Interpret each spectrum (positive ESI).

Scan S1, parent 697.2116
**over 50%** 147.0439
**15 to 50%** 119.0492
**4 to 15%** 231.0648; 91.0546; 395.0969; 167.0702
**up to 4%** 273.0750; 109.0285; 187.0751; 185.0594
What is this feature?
Likely formula C35H36O15 ([M+H]+, ion C35H37O15+). (p = 0.95). CE 27.5.

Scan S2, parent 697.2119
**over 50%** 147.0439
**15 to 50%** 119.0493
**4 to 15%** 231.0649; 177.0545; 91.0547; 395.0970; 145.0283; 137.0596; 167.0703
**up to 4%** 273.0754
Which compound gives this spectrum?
Assigned ions: 395.0970 C18H19O10+, 231.0649 C13H11O4+, 177.0545 C10H9O3+, 147.0439 C9H7O2+, 119.0493 C8H7O+, 91.0547 C7H7+. Likely formula C35H36O15 ([M+H]+, ion C35H37O15+). (p = 0.95). CE 27.5.

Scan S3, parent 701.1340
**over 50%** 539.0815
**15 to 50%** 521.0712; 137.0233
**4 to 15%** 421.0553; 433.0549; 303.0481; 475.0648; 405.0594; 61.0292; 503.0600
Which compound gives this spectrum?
Likely formula C32H28O18 ([M+H]+, ion C32H29O18+). (p = 0.92). CE 27.5.

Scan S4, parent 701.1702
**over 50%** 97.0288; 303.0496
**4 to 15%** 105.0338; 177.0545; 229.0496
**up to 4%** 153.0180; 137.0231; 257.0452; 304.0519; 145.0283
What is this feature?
Fragments: 303.0496 C15H11O7+, 97.0288 C5H5O2+. Best ion formula, uncertain: C33H33O17+. Class: Flavonoids. (p = 0.83). CE 27.5.

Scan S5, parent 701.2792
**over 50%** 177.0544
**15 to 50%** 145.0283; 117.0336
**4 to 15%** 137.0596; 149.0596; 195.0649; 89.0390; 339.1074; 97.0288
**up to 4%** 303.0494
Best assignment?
Ion formula C36H45O14+; adduct and structure open. Class: Lignan glycosides. (p = 0.99). CE 27.5.

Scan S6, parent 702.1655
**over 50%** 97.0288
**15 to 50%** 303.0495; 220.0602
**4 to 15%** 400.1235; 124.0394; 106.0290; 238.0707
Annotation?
Level 4: C32H32NO17+. CE 27.5.

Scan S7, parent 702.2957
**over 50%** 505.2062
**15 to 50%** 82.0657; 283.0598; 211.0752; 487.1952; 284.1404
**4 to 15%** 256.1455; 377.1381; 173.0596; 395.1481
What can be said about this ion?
Ion formula C32H48NO16+; adduct and structure open. (p = 0.96). CE 27.5.

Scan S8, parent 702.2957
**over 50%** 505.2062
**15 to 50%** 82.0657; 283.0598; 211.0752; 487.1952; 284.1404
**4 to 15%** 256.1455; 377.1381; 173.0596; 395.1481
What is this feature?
Ion formula C32H48NO16+; adduct and structure open. (p = 0.96). CE 27.5.

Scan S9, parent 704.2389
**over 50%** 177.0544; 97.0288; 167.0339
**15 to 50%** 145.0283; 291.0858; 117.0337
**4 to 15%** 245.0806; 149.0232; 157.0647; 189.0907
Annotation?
Peaks explained: 177.0544 C10H9O3+, 97.0288 C5H5O2+. Likely formula C30H38O18 ([M+NH4]+, ion C30H42NO18+). (p = 0.83). CE 27.5.

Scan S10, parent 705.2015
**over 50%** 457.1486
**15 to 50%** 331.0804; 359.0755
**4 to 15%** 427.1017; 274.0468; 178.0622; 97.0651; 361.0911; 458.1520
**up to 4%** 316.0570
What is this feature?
Main product ions: 457.1486 C24H25O9+, 359.0755 C18H15O8+, 331.0804 C17H15O7+. Best ion formula, uncertain: C33H37O17+. (p = 0.55). CE 27.5.

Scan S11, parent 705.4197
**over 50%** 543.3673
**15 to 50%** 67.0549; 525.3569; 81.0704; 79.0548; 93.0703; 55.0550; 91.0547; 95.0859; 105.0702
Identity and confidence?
Main product ions: 543.3673 C33H51O6+, 525.3569 C33H49O5+, 81.0704 C6H9+, 67.0549 C5H7+. Ion formula C39H61O11+; adduct and structure open. (p = 0.96). CE 27.5.

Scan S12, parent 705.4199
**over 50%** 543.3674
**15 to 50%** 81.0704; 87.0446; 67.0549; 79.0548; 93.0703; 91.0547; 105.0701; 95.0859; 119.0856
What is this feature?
Ion formula C39H61O11+; adduct and structure open. (p = 0.96). CE 27.5.
